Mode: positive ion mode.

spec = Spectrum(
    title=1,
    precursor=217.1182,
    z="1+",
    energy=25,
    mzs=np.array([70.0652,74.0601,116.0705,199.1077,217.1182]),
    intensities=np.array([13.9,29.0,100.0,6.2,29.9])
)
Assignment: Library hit: H-thr-pro-oh; C9H16N2O4; [M+H]+; CC(O)C(N)C(=O)N1CCCC1C(=O)O. RT = 2.9 min.
Annotated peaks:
70.0652 C4H8N+ pyrrolinium (proline/pyrrolidine immonium)
74.0601 C3H8NO+
116.0705 C5H10NO2+ (*N1CCCC1C(=O)O)
199.1077 C9H15N2O3+ (H2O lost)
217.1182 C9H17N2O4+ (precursor)

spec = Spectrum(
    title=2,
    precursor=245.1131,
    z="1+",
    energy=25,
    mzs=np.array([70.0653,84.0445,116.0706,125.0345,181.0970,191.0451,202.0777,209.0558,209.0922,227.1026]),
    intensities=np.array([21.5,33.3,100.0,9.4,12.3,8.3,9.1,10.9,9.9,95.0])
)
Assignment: C10H17N2O5+; most likely C10H16N2O5 as [M+H]+. No structure assigned. Class: Carboxylic acids and derivatives. RT = 3.0 min.
Candidates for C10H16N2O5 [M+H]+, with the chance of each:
39% Glu-Pro, NC(CCC(=O)O)C(=O)N1CCCC1C(=O)O
61% other
Annotated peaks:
70.0653 C4H8N+
84.0445 C4H6NO+
116.0706 C5H10NO2+
125.0345 C5H5N2O2+
181.0970 C9H13N2O2+ (CH2O2 + H2O lost)
209.0922 C10H13N2O3+ (2 H2O lost)
227.1026 C10H15N2O4+ (H2O lost)

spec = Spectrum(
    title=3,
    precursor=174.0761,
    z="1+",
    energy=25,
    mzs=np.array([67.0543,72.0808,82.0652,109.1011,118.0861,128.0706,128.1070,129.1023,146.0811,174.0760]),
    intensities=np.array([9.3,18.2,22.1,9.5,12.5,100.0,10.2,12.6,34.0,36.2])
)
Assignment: The ion is C7H12NO4+. RT = 3.0 min.
Candidates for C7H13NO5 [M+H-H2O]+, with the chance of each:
8% CC(NC(C(=O)O)C(C)O)C(=O)O
4% CCC(NC(CO)C(=O)O)C(=O)O
88% other
Annotated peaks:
67.0543 C5H7+
72.0808 C4H10N+
82.0652 C5H8N+ (C2H4O4 lost)
118.0861 C5H12NO2+ (C2O2 lost)
128.0706 C6H10NO2+ (CH2O2 lost)
146.0811 C6H12NO3+ (CO lost)
174.0760 C7H12NO4+ (precursor)

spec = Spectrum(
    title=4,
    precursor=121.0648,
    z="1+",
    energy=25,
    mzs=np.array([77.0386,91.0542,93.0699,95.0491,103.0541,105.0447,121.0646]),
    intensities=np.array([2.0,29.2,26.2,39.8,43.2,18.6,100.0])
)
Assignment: The ion is C8H9O+. RT = 3.0 min.
Annotated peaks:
77.0386 C6H5+ (C2H4O lost)
91.0542 C7H7+ (CH2O lost)
93.0699 C7H9+ (CO lost)
95.0491 C6H7O+ (C2H2 lost)
103.0541 C8H7+ (H2O lost)
121.0646 C8H9O+ (precursor)

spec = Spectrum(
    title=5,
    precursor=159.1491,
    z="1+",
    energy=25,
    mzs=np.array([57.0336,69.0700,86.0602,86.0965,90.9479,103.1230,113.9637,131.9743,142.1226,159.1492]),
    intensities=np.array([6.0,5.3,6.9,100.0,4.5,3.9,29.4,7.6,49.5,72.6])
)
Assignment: Level 2: C3:0 Cadaverine | C8H18N2O | [M+H]+ | CCC(=O)NCCCCCN. RT = 3.0 min.
Annotated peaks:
57.0336 C3H5O+
69.0700 C5H9+ (C3H10N2O lost)
86.0602 C4H8NO+ (*CNC(=O)CC)
86.0965 C5H12N+ (*CCCCCN)
103.1230 C5H15N2+ (*NCCCCCN)
142.1226 C8H16NO+ (NH3 lost)
159.1492 C8H19N2O+ (precursor)

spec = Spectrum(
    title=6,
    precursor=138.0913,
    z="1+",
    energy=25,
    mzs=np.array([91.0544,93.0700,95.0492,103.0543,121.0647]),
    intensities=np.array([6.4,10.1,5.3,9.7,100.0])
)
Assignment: The ion is C8H12NO+. Class: Benzene and substituted derivatives. RT = 3.0 min.
Annotated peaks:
91.0544 C7H7+ (CH5NO lost)
93.0700 C7H9+ (CH3NO lost)
95.0492 C6H7O+ (C2H5N lost)
103.0543 C8H7+ (H2O + NH3 lost)
121.0647 C8H9O+ (NH3 lost)

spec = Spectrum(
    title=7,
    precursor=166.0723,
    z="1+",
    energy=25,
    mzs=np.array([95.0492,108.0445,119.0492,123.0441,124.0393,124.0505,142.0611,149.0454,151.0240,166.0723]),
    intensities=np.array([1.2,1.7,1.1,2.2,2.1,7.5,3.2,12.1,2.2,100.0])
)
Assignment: C6H8N5O+; most likely C6H7N5O as [M+H]+. No structure assigned. Class: Imidazopyrimidines. RT = 3.0 min.
Candidates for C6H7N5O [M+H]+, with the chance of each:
31% 7-MeG, Cn1cnc2nc(N)nc(O)c21
9% 1-Methylguanine, Cn1c(N)nc2nc[nH]c2c1=O
4% 9-Methylguanine, Cn1cnc2c(O)nc(N)nc21
56% other
Annotated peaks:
124.0505 C5H6N3O+ (CH2N2 lost)
149.0454 C6H5N4O+ (NH3 lost)
166.0723 C6H8N5O+ (precursor)

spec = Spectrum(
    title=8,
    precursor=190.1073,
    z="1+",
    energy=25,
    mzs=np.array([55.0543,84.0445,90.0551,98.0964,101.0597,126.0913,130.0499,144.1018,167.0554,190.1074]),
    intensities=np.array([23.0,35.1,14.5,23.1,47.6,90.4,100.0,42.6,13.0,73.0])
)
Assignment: The ion is C8H16NO4+. Class: Carboxylic acids and derivatives. RT = 3.0 min.
Annotated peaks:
55.0543 C4H7+
84.0445 C4H6NO+
90.0551 C3H8NO2+
98.0964 C6H12N+ (C2H4O4 lost)
101.0597 C5H9O2+ (C3H7NO2 lost)
126.0913 C7H12NO+ (CH2O2 + H2O lost)
130.0499 C5H8NO3+ (C3H8O lost)
144.1018 C7H14NO2+ (CH2O2 lost)
190.1074 C8H16NO4+ (precursor)

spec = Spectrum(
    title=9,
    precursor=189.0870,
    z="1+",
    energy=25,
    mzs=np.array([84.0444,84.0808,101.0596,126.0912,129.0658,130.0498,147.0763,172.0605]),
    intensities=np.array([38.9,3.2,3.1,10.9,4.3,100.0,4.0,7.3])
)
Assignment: Putatively Aceglutamide (C7H12N2O4, [M+H]+): CC(=O)NC(CCC(N)=O)C(=O)O. RT = 3.0 min.
Annotated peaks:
84.0444 C4H6NO+
129.0658 C5H9N2O2+ (C2H4O2 lost)
130.0498 C5H8NO3+ (C2H5NO lost)
147.0763 C5H11N2O3+ (C2H2O lost)
172.0605 C7H10NO4+ (NH3 lost)

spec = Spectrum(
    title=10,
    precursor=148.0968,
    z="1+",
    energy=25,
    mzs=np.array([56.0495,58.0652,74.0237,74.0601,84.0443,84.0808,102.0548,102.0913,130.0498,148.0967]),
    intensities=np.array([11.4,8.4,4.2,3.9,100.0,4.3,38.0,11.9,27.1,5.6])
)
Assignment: The ion is C6H14NO3+. RT = 3.1 min.
Annotated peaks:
56.0495 C3H6N+ (C3H8O3 lost)
58.0652 C3H8N+ (C3H6O3 lost)
74.0237 C2H4NO2+ (C4H10O lost)
84.0443 C4H6NO+ (C2H8O2 lost)
84.0808 C5H10N+ (CH2O2 + H2O lost)
102.0548 C4H8NO2+ (C2H6O lost)
102.0913 C5H12NO+ (CH2O2 lost)
148.0967 C6H14NO3+ (precursor)

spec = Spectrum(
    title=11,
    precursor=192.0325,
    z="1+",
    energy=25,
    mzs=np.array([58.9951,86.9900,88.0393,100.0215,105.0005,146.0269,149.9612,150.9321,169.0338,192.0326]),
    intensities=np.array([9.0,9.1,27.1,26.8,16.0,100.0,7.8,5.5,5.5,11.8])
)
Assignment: C6H10NO4S+; most likely C6H9NO4S as [M+H]+. No structure assigned. Class: Carboxylic acids and derivatives. RT = 3.1 min.
Candidates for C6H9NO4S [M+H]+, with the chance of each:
50% 2-methyl-1,3-thiazolidine-2,4-dicarboxylic acid, CC1(C(=O)O)NC(C(=O)O)CS1
8% 2-(carboxymethyl)-1,3-thiazolidine-4-carboxylic acid, O=C(O)CC1NC(C(=O)O)CS1
5% 2-methyl-1,3-thiazolidine-2,5-dicarboxylic acid, CC1(C(=O)O)NCC(C(=O)O)S1
4% thiomorpholine-3,5-dicarboxylic acid, O=C(O)C1CSCC(C(=O)O)N1
33% other
Annotated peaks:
58.9951 C2H3S+
86.9900 C3H3OS+
88.0393 C3H6NO2+
100.0215 C4H6NS+ (C2H4O4 lost)
105.0005 C3H5O2S+ (C3H5NO2 lost)
146.0269 C5H8NO2S+ (CH2O2 lost)
192.0326 C6H10NO4S+ (precursor)

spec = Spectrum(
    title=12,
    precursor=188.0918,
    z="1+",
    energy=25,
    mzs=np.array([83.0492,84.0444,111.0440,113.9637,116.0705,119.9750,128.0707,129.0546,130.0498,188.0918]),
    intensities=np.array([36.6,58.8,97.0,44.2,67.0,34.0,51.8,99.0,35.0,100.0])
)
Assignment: The ion is C8H14NO4+. RT = 3.1 min.
Annotated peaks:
83.0492 C5H7O+
84.0444 C4H6NO+
111.0440 C6H7O2+ (C2H7NO2 lost)
116.0705 C5H10NO2+ (C3H4O2 lost)
128.0707 C6H10NO2+ (C2H4O2 lost)
129.0546 C6H9O3+ (C2H5NO lost)
130.0498 C5H8NO3+ (C3H6O lost)
188.0918 C8H14NO4+ (precursor)

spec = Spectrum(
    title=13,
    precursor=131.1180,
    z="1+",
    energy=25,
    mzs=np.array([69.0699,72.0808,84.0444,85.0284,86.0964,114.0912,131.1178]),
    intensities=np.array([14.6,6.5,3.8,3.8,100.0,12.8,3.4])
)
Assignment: The ion is C6H15N2O+. Class: Carboxylic acids and derivatives. RT = 3.2 min.
Candidates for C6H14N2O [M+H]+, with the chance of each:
16% N-(5-aminopentyl)formamide, NCCCCCNC=O
84% other
Annotated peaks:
69.0699 C5H9+ (CH6N2O lost)
72.0808 C4H10N+ (C2H5NO lost)
86.0964 C5H12N+ (CH3NO lost)
114.0912 C6H12NO+ (NH3 lost)
131.1178 C6H15N2O+ (precursor)

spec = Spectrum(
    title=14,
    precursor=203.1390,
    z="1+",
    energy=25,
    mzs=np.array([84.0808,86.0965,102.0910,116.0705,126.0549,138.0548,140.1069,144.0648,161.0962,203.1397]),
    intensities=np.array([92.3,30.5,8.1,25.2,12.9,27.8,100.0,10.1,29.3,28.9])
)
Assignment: The ion is C9H19N2O3+. RT = 3.2 min.
Candidates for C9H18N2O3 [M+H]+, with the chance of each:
20% N6-Propionyl-lysine, CCC(=O)NCCCCC(N)C(=O)O
6% N(6)-acetonyllysine, CC(=O)CNCCCCC(N)C(=O)O
74% other
Annotated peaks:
84.0808 C5H10N+
86.0965 C5H12N+
102.0910 C5H12NO+
116.0705 C5H10NO2+ (C4H9NO lost)
126.0549 C6H8NO2+ (C3H11NO lost)
140.1069 C8H14NO+ (CH5NO2 lost)
144.0648 C6H10NO3+ (C3H9N lost)
203.1397 C9H19N2O3+ (precursor)

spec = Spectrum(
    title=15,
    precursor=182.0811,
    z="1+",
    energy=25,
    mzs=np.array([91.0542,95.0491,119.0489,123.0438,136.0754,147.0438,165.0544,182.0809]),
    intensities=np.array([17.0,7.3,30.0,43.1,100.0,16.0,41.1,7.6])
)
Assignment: The ion is C9H12NO3+. Class: Carboxylic acids and derivatives. RT = 3.2 min.
Annotated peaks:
91.0542 C7H7+ (C2H5NO3 lost)
95.0491 C6H7O+ (C3H5NO2 lost)
119.0489 C8H7O+ (CH5NO2 lost)
123.0438 C7H7O2+ (C2H5NO lost)
136.0754 C8H10NO+ (CH2O2 lost)
147.0438 C9H7O2+ (H2O + NH3 lost)
165.0544 C9H9O3+ (NH3 lost)
182.0809 C9H12NO3+ (precursor)

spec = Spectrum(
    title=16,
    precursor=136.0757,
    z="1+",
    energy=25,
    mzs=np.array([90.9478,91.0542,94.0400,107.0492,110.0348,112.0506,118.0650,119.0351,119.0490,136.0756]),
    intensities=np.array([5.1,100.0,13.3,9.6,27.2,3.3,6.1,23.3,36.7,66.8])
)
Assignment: The ion is C8H10NO+. May be an in-source fragment. RT = 3.2 min.
Annotated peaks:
91.0542 C7H7+ (CH3NO lost)
107.0492 C7H7O+ (CH3N lost)
118.0650 C8H8N+ (H2O lost)
119.0490 C8H7O+ (NH3 lost)
136.0756 C8H10NO+ (precursor)

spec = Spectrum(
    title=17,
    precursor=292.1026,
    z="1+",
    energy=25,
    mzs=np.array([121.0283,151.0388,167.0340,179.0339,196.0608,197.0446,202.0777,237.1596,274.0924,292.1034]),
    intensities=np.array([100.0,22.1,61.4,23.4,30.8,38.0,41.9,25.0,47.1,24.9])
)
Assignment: The ion is C11H18NO8+. RT = 3.3 min.
Annotated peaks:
121.0283 C7H5O2+
151.0388 C8H7O3+
167.0340 C8H7O4+
179.0339 C9H7O4+
196.0608 C9H10NO4+ (C2H8O4 lost)
197.0446 C9H9O5+ (C2H9NO3 lost)
274.0924 C11H16NO7+ (H2O lost)
292.1034 C11H18NO8+ (precursor)

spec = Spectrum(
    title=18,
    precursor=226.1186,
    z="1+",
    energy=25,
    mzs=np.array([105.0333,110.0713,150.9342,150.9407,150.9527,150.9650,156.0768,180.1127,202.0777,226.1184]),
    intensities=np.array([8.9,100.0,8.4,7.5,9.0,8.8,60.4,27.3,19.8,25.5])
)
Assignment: C10H16N3O3+; most likely C10H15N3O3 as [M+H]+. No structure assigned. RT = 3.4 min.
Annotated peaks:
105.0333 C7H5O+
110.0713 C5H8N3+
156.0768 C6H10N3O2+ (C4H6O lost)
180.1127 C9H14N3O+ (CH2O2 lost)
226.1184 C10H16N3O3+ (precursor)

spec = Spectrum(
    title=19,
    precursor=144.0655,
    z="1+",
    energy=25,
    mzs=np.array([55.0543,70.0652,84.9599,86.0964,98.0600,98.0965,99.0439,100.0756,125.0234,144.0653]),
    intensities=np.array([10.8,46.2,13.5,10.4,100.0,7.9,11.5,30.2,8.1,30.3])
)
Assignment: The ion is C6H10NO3+. RT = 3.4 min.
Annotated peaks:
55.0543 C4H7+ (C2H3NO3 lost)
70.0652 C4H8N+ (C2H2O3 lost)
98.0600 C5H8NO+ (CH2O2 lost)
99.0439 C5H7O2+ (CH3NO lost)
100.0756 C5H10NO+ (CO2 lost)
144.0653 C6H10NO3+ (precursor)

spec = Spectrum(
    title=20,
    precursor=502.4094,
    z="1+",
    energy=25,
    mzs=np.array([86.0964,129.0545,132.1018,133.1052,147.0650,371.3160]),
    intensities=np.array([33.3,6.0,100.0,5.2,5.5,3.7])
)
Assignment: Formula only (level 4): ion C28H56NO6+; adduct uncertain. RT = 3.4 min.
Annotated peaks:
86.0964 C5H12N+
129.0545 C6H9O3+
132.1018 C6H14NO2+
147.0650 C6H11O4+

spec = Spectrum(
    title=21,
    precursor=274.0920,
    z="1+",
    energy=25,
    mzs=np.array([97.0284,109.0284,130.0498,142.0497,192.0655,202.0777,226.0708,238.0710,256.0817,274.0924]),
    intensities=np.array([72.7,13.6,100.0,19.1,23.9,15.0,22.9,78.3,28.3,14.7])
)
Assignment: The ion is C11H16NO7+. Class: Carboxylic acids and derivatives. RT = 3.5 min.
Candidates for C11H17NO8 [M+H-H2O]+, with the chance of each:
12% N-Fructosyl pyroglutamate, O=C(O)C1CCC(=O)N1CC1(O)OC(CO)C(O)C1O
7% O=C(O)C1CCC(=O)N1CC1(O)OCC(O)C(O)C1O
4% O=C(CN1C(=O)CCC1C(=O)O)C(O)C(O)C(O)CO
77% other
Annotated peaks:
97.0284 C5H5O2+
109.0284 C6H5O2+
130.0498 C5H8NO3+
142.0497 C6H8NO3+
192.0655 C10H10NO3+ (CH6O4 lost)
226.0708 C10H12NO5+ (CH4O2 lost)
238.0710 C11H12NO5+ (2 H2O lost)
256.0817 C11H14NO6+ (H2O lost)
274.0924 C11H16NO7+ (precursor)

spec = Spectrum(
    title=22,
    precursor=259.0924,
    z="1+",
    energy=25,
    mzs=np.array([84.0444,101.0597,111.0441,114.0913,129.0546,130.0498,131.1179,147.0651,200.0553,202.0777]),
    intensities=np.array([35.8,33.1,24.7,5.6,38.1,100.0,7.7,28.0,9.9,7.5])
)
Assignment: The ion is C10H15N2O6+. RT = 3.6 min.
Annotated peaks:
84.0444 C4H6NO+
101.0597 C5H9O2+
111.0441 C6H7O2+
114.0913 C6H12NO+
129.0546 C6H9O3+
130.0498 C5H8NO3+
147.0651 C6H11O4+
200.0553 C8H10NO5+ (C2H5NO lost)

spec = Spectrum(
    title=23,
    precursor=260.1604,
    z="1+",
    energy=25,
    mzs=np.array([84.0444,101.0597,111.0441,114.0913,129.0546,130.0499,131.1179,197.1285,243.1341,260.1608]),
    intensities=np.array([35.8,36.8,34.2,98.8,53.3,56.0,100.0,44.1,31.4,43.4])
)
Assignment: C11H22N3O4+; most likely C11H21N3O4 as [M+H]+. No structure assigned. Class: Carboxylic acids and derivatives. RT = 3.7 min.
Candidates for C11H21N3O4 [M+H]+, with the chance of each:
18% CC(=O)NCCCCNC(=O)CCC(N)C(=O)O (in silico)
82% other
Annotated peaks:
84.0444 C4H6NO+
101.0597 C5H9O2+
111.0441 C6H7O2+
114.0913 C6H12NO+
129.0546 C6H9O3+
130.0499 C5H8NO3+
131.1179 C6H15N2O+
197.1285 C10H17N2O2+ (CH5NO2 lost)
243.1341 C11H19N2O4+ (NH3 lost)
260.1608 C11H22N3O4+ (precursor)

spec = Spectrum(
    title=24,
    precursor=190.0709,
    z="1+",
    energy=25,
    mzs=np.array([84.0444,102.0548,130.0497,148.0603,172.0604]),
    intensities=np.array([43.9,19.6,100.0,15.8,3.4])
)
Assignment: [M+H]+, C7H11NO5, C(CC(=O)O)C(N=C(C)O)C(=O)O, N-acetyl-dl-glutamic acid [level 2]. RT = 3.9 min.
Annotated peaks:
84.0444 C4H6NO+
102.0548 C4H8NO2+ (C3H4O3 lost)
130.0497 C5H8NO3+ (*CC(N=C(C)O)C(=O)O)
148.0603 C5H10NO4+ (C2H2O lost)
172.0604 C7H10NO4+ (H2O lost)

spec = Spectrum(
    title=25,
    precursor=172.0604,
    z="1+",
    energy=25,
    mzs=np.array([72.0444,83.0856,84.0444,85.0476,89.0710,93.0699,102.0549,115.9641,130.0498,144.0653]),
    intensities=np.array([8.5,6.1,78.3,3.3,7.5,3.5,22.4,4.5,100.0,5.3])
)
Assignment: The ion is C7H10NO4+. Class: Carboxylic acids and derivatives. RT = 3.9 min.
Annotated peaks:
72.0444 C3H6NO+
84.0444 C4H6NO+ (C3H4O3 lost)
102.0549 C4H8NO2+ (C3H2O2 lost)
130.0498 C5H8NO3+ (C2H2O lost)
144.0653 C6H10NO3+ (CO lost)

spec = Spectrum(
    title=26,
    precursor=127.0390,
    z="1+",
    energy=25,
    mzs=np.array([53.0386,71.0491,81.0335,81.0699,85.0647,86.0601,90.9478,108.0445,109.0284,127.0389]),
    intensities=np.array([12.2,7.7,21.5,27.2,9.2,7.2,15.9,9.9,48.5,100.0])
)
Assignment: The ion is C6H7O3+. RT = 4.6 min.
Annotated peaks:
53.0386 C4H5+ (C2H2O3 lost)
71.0491 C4H7O+ (C2O2 lost)
81.0335 C5H5O+ (CH2O2 lost)
109.0284 C6H5O2+ (H2O lost)
127.0389 C6H7O3+ (precursor)

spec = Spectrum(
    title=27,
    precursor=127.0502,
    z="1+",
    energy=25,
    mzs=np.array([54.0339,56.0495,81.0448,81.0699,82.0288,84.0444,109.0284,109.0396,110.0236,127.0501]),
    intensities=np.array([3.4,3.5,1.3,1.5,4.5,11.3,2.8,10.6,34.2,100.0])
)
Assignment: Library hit: Thymine; C5H6N2O2; [M+H]+; Cc1cnc(O)nc1O. Belongs to Organoheterocyclic compounds / Diazines. RT = 5.3 min.
Annotated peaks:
54.0339 C3H4N+ (C2H3NO2 lost)
56.0495 C3H6N+ (C2HNO2 lost)
81.0448 C4H5N2+ (CH2O2 lost)
82.0288 C4H4NO+ (CH3NO lost)
84.0444 C4H6NO+ (HNCO lost)
109.0396 C5H5N2O+ (H2O lost)
110.0236 C5H4NO2+ (NH3 lost)
127.0501 C5H7N2O2+ (precursor)

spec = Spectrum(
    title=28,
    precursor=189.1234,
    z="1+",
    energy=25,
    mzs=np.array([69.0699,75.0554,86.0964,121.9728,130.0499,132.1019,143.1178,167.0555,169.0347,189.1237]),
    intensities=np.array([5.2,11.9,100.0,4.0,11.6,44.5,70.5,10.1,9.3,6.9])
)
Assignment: C8H17N2O3+; most likely C8H16N2O3 as [M+H]+. No structure assigned. Class: Carboxylic acids and derivatives. RT = 5.4 min.
Candidates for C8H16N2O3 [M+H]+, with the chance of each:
10% Gly-Ile, CCC(C)C(NC(=O)CN)C(=O)O
10% Gly-Leu, CC(C)CC(NC(=O)CN)C(=O)O
80% other
Annotated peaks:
69.0699 C5H9+
75.0554 C2H7N2O+
86.0964 C5H12N+
130.0499 C5H8NO3+ (C3H9N lost)
132.1019 C6H14NO2+ (C2H3NO lost)
143.1178 C7H15N2O+ (CH2O2 lost)
189.1237 C8H17N2O3+ (precursor)

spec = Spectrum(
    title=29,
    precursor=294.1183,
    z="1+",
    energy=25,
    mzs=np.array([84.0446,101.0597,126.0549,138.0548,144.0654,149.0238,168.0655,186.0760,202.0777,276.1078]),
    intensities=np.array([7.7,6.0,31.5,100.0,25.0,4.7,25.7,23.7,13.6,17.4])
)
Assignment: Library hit: N-Acetylmuramic Acid; C11H19NO8; [M+H]+; CC(=O)NC1C(O)OC(CO)C(O)C1OC(C)C(=O)O. RT = 5.8 min.
Annotated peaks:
84.0446 C4H6NO+
126.0549 C6H8NO2+
138.0548 C7H8NO2+
144.0654 C6H10NO3+
168.0655 C8H10NO3+
186.0760 C8H12NO4+
276.1078 C11H18NO7+ (H2O lost)

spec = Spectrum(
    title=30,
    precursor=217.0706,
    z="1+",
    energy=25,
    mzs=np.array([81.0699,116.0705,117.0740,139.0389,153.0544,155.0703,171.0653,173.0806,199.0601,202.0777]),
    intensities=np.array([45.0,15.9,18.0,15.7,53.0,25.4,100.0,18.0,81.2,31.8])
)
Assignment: The ion is C9H13O6+. RT = 5.9 min.
Annotated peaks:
81.0699 C6H9+
139.0389 C7H7O3+ (C2H6O3 lost)
153.0544 C8H9O3+ (CH2O2 + H2O lost)
155.0703 C8H11O3+ (CH2O3 lost)
171.0653 C8H11O4+ (CH2O2 lost)
173.0806 C8H13O4+ (CO2 lost)
199.0601 C9H11O5+ (H2O lost)

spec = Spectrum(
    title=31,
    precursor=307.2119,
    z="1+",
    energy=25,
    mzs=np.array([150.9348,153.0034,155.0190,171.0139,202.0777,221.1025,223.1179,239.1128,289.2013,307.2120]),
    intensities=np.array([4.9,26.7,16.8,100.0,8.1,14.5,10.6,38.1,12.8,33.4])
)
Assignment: Unknown. RT = 6.1 min

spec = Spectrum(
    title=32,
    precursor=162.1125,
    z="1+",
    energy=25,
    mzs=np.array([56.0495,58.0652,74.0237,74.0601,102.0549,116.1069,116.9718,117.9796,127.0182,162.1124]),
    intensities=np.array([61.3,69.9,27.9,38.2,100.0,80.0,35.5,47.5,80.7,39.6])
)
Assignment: The ion is C7H16NO3+. Class: Carboxylic acids and derivatives. RT = 6.7 min.
Annotated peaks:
56.0495 C3H6N+
58.0652 C3H8N+
74.0237 C2H4NO2+ (C5H12O lost)
74.0601 C3H8NO+ (C4H8O2 lost)
102.0549 C4H8NO2+ (C3H8O lost)
116.1069 C6H14NO+ (CH2O2 lost)
162.1124 C7H16NO3+ (precursor)

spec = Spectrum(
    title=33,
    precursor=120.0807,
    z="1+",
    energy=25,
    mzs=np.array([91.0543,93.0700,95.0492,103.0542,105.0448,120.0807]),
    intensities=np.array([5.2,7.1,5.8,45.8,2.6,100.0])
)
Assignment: The ion is C8H10N+. May be an in-source fragment. RT = 7.0 min.
Annotated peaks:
91.0543 C7H7+ (CH3N lost)
93.0700 C7H9+ (HCN lost)
103.0542 C8H7+ (NH3 lost)
120.0807 C8H10N+ (precursor)

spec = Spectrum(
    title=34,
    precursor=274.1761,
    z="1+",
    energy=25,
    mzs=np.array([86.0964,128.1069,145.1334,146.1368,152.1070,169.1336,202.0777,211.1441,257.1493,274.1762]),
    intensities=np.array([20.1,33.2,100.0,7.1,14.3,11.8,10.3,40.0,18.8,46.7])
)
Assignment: C12H24N3O4+; most likely C12H23N3O4 as [M+H]+. No structure assigned. Class: Carboxylic acids and derivatives. RT = 7.7 min.
Candidates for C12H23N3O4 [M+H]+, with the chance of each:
17% CC(=O)NCCCCCNC(=O)CCC(N)C(=O)O (in silico)
83% other
Annotated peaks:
86.0964 C5H12N+
128.1069 C7H14NO+
145.1334 C7H17N2O+
152.1070 C9H14NO+
169.1336 C9H17N2O+
211.1441 C11H19N2O2+ (CH5NO2 lost)
257.1493 C12H21N2O4+ (NH3 lost)
274.1762 C12H24N3O4+ (precursor)

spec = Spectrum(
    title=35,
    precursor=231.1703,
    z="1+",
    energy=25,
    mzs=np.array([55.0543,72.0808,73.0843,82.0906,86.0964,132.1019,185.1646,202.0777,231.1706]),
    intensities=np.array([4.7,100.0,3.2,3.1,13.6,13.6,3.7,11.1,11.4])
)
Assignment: C11H23N2O3+; most likely C11H22N2O3 as [M+H]+. No structure assigned. Class: Carboxylic acids and derivatives. RT = 8.6 min.
Candidates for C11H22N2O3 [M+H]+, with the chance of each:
8% Valylleucine, CC(C)CC(NC(=O)C(N)C(C)C)C(=O)O
5% ValylIsoleucine, CCC(C)C(NC(=O)C(N)C(C)C)C(=O)O
87% other
Annotated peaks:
55.0543 C4H7+
72.0808 C4H10N+
86.0964 C5H12N+
132.1019 C6H14NO2+ (C5H9NO lost)
231.1706 C11H23N2O3+ (precursor)

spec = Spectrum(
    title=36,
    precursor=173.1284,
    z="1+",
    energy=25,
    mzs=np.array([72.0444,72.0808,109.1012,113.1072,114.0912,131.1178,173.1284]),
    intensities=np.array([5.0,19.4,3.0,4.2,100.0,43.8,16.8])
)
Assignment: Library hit: N-(4-acetamidobutyl)acetamide; C8H16N2O2; [M+H]+; CC(=O)NCCCCNC(C)=O. RT = 8.7 min.
Annotated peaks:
72.0444 C3H6NO+
72.0808 C4H10N+
113.1072 C6H13N2+ (C2H4O2 lost)
114.0912 C6H12NO+ (*CCCCNC(C)=O)
131.1178 C6H15N2O+ (C2H2O lost)
173.1284 C8H17N2O2+ (precursor)

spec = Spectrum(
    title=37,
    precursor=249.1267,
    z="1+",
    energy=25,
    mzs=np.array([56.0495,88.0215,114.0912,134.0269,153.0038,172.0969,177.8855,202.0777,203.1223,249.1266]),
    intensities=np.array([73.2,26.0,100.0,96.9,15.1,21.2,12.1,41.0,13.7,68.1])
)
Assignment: Ion C10H21N2O3S+; neutral C10H20N2O3S, RDBE 2; structure open. RT = 8.9 min.
Annotated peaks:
56.0495 C3H6N+
88.0215 C3H6NS+
114.0912 C6H12NO+
134.0269 C4H8NO2S+
172.0969 C8H14NO3+ (C2H7NS lost)
249.1266 C10H21N2O3S+ (precursor)

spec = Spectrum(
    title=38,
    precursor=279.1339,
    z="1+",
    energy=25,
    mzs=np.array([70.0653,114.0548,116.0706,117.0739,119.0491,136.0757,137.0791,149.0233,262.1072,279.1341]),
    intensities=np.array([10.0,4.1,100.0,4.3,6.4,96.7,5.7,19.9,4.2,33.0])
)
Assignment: tyrosyl-proline, C14H18N2O4, [M+H]+, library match (level 2). SMILES NC(Cc1ccc(O)cc1)C(=O)N1CCCC1C(=O)O. Belongs to Organic acids and derivatives > Carboxylic acids and derivatives. RT = 9.1 min.
Annotated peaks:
70.0653 C4H8N+ pyrrolinium (proline/pyrrolidine immonium)
114.0548 C5H8NO2+ (*N1CCCC1C(=O)O)
116.0706 C5H10NO2+ (*N1CCCC1C(=O)O)
119.0491 C8H7O+
136.0757 C8H10NO+ tyrosine immonium
149.0233 C8H5O3+
262.1072 C14H16NO4+ (NH3 lost)
279.1341 C14H19N2O4+ (precursor)

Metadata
Organism or sample type: Homo sapiens
Instrument: Thermo Fisher Scientific Orbitrap Fusion
Study design: The study asks whether maternal vitamin D status relates to neuroactive metabolites in breast milk and in the stool of breastfed infants. Three mother-infant dyads with sufficient and three with deficient maternal serum vitamin D were compared by untargeted LC-MS/MS of milk and stool.
Sample metadata: extract: methanol; material: infant stool; clinical group: maternal vitamin D sufficient (25-D >45 ng/mL); sample source: Infant Stool MS Ionization; vitamin d status: High
Data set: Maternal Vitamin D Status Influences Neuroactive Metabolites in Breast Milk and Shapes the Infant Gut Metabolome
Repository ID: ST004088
